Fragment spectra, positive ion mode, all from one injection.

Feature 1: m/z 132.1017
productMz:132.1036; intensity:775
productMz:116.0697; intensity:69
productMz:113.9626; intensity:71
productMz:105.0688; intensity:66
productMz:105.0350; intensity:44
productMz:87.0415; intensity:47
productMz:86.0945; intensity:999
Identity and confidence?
No confident match or formula. RT 3.6 min.

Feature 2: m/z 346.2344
productMz:346.2317; intensity:684; label:C16H32N3O5+ (precursor)
productMz:344.2533; intensity:156
productMz:344.1884; intensity:153
productMz:328.2186; intensity:92
productMz:233.1503; intensity:542; label:C10H21N2O4+
productMz:231.1705; intensity:210; label:C11H23N2O3+
productMz:227.1756; intensity:560; label:C12H23N2O2+
productMz:216.1400; intensity:80
productMz:215.1389; intensity:999; label:C10H19N2O3+
productMz:200.1824; intensity:76
productMz:199.1805; intensity:443; label:C11H23N2O+
productMz:187.1457; intensity:500
productMz:169.1320; intensity:68; label:C9H17N2O+
productMz:142.1222; intensity:111; label:C8H16NO+
productMz:132.1027; intensity:191; label:C6H14NO2+
productMz:120.0801; intensity:93; label:C8H10N+
productMz:86.0945; intensity:592
productMz:84.0799; intensity:87; label:C5H10N+
What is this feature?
C16H32N3O5+; most likely C16H31N3O5 as [M+H]+. No structure assigned. Confidence 0.94. RT 2.7 min.

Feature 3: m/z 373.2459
productMz:373.2449; intensity:740; label:C17H33N4O5+ (precursor)
productMz:371.2023; intensity:80
productMz:357.2177; intensity:73
productMz:356.2226; intensity:107
productMz:355.2360; intensity:257; label:C17H31N4O4+ (H2O lost)
productMz:260.1596; intensity:96; label:C11H22N3O4+
productMz:243.1381; intensity:212
productMz:242.1511; intensity:999
productMz:225.1237; intensity:119; label:C11H17N2O3+
productMz:224.1426; intensity:129; label:C16H18N+
productMz:215.1377; intensity:75; label:C10H19N2O3+
productMz:214.1580; intensity:175; label:C15H20N+
productMz:197.1283; intensity:304; label:C10H17N2O2+
productMz:196.1454; intensity:157
productMz:132.1019; intensity:372; label:C6H14NO2+
productMz:131.1168; intensity:112; label:C6H15N2O+
productMz:86.0951; intensity:514; label:C5H12N+
productMz:84.0809; intensity:86; label:C5H10N+
Identity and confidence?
C17H33N4O5+; most likely C17H32N4O5 as [M+H]+. No structure assigned. Confidence 0.95. RT 2.7 min.

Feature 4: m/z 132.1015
productMz:132.1018; intensity:999; label:C6H14NO2+ (precursor)
productMz:119.0514; intensity:70
productMz:113.9610; intensity:74
productMz:105.0684; intensity:58
productMz:87.0960; intensity:101
productMz:86.0950; intensity:783; label:C5H12N+ (CH2O2 lost)
What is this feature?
C6H14NO2+; most likely C6H13NO2 as [M+H]+. No structure assigned. Class: Carboxylic acids and derivatives. Confidence 0.93. RT 3.4 min.
Candidates for C6H13NO2 [M+H]+, with the chance of each: Leucine, CC(C)CC(N)C(=O)O, p=0.30; something else, p=0.70

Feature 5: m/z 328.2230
productMz:328.2234; intensity:190; label:C16H30N3O4+ (precursor)
productMz:326.2119; intensity:240
productMz:326.1718; intensity:150
productMz:214.1612; intensity:112
productMz:213.1606; intensity:529; label:C11H21N2O2+
productMz:213.1229; intensity:115; label:C10H17N2O3+
productMz:211.1441; intensity:214; label:C11H19N2O2+
productMz:210.1136; intensity:340; label:C11H16NO3+
productMz:187.1435; intensity:156; label:C9H19N2O2+
productMz:185.1648; intensity:512; label:C10H21N2O+
productMz:183.1488; intensity:255; label:C10H19N2O+
productMz:156.0779; intensity:132
productMz:130.0848; intensity:119; label:C6H12NO2+
productMz:129.1024; intensity:153; label:C6H13N2O+
productMz:120.0800; intensity:377; label:C8H10N+
productMz:117.0733; intensity:113
productMz:116.0698; intensity:999; label:C5H10NO2+
productMz:86.0952; intensity:508; label:C5H12N+
Identity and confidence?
C16H30N3O4+; most likely C16H29N3O4 as [M+H]+. No structure assigned. Confidence 0.94. RT 2.2 min.
Candidates for C16H29N3O4 [M+H]+, with the chance of each: Val-Leu-Pro, CC(C)CC(NC(=O)C(N)C(C)C)C(=O)N1CCCC1C(=O)O, p=0.04; Leu-Val-Pro, CC(C)CC(N)C(=O)NC(C(=O)N1CCCC1C(=O)O)C(C)C, p=0.04; Val-Ile-Pro, CCC(C)C(NC(=O)C(N)C(C)C)C(=O)N1CCCC1C(=O)O, p=0.03; Ile-Val-Pro, CCC(C)C(N)C(=O)NC(C(=O)N1CCCC1C(=O)O)C(C)C, p=0.03; something else, p=0.86

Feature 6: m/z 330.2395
productMz:330.2403; intensity:378; label:C16H32N3O4+ (precursor)
productMz:328.1612; intensity:65
productMz:231.1710; intensity:138; label:C11H23N2O3+ (C5H9NO lost)
productMz:217.1580; intensity:53; label:C15H21O+
productMz:213.1593; intensity:140; label:C11H21N2O2+
productMz:201.1247; intensity:83; label:C9H17N2O3+
productMz:200.1485; intensity:132
productMz:199.1445; intensity:999; label:C10H19N2O2+
productMz:188.0707; intensity:37
productMz:185.1646; intensity:107; label:C10H21N2O+
productMz:173.1285; intensity:132; label:C8H17N2O2+
productMz:172.1525; intensity:60
productMz:171.1495; intensity:741; label:C9H19N2O+
productMz:132.1027; intensity:53; label:C6H14NO2+
productMz:129.0992; intensity:38
productMz:120.0789; intensity:62
productMz:86.0956; intensity:155; label:C5H12N+
productMz:84.0800; intensity:70; label:C5H10N+
What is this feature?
C16H32N3O4+; most likely C16H31N3O4 as [M+H]+. No structure assigned. Confidence 0.98. RT 2.5 min.
Candidates for C16H31N3O4 [M+H]+, with the chance of each: Val-Val-Ile, CCC(C)C(NC(=O)C(NC(=O)C(N)C(C)C)C(C)C)C(=O)O, p=0.16; Val-Val-Leu, CC(C)CC(NC(=O)C(NC(=O)C(N)C(C)C)C(C)C)C(=O)O, p=0.12; something else, p=0.72

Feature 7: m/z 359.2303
productMz:359.2311; intensity:685; label:C16H31N4O5+ (precursor)
productMz:342.2102; intensity:132
productMz:247.1440; intensity:274; label:C14H19N2O2+
productMz:246.1442; intensity:278; label:C10H20N3O4+
productMz:245.1302; intensity:552; label:C14H17N2O2+
productMz:229.1210; intensity:254
productMz:228.1353; intensity:999
productMz:217.1350; intensity:350; label:C13H17N2O+
productMz:213.1242; intensity:784; label:C10H17N2O3+
productMz:200.1417; intensity:707; label:C14H18N+
productMz:188.0715; intensity:207; label:C11H10NO2+
productMz:183.1143; intensity:262
productMz:155.1180; intensity:283; label:C8H15N2O+
productMz:141.1006; intensity:155
productMz:132.1006; intensity:224
productMz:120.0812; intensity:529; label:C8H10N+
productMz:116.0709; intensity:429; label:C5H10NO2+
productMz:86.0959; intensity:605; label:C5H12N+
Annotation?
C16H31N4O5+; most likely C16H30N4O5 as [M+H]+. No structure assigned. Confidence 0.93. RT 2.6 min.

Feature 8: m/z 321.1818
productMz:321.1815; intensity:999; label:C17H25N2O4+ (precursor)
productMz:304.2638; intensity:58
productMz:304.1749; intensity:129
productMz:303.1699; intensity:703; label:C17H23N2O3+ (H2O lost)
productMz:294.1936; intensity:61
productMz:293.1851; intensity:222; label:C16H25N2O3+ (CO lost)
productMz:275.1751; intensity:185; label:C16H23N2O2+ (CH2O2 lost)
productMz:261.1617; intensity:54; label:C15H21N2O2+ (C2H4O2 lost)
productMz:233.1674; intensity:78
productMz:197.1006; intensity:73
productMz:196.0974; intensity:392; label:C10H14NO3+
productMz:178.0859; intensity:406; label:C10H12NO2+
productMz:168.1023; intensity:723; label:C9H14NO2+
productMz:150.0907; intensity:396; label:C9H12NO+
productMz:136.0751; intensity:250; label:C8H10NO+
productMz:126.0910; intensity:223; label:C7H12NO+
productMz:108.0798; intensity:129; label:C7H10N+
productMz:83.0833; intensity:64
What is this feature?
C17H25N2O4+; most likely C17H24N2O4 as [M+H]+. No structure assigned. Confidence 0.90. RT 3.8 min.

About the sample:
Organism or sample type: Mus musculus
Mass spectrometer: maXis
Study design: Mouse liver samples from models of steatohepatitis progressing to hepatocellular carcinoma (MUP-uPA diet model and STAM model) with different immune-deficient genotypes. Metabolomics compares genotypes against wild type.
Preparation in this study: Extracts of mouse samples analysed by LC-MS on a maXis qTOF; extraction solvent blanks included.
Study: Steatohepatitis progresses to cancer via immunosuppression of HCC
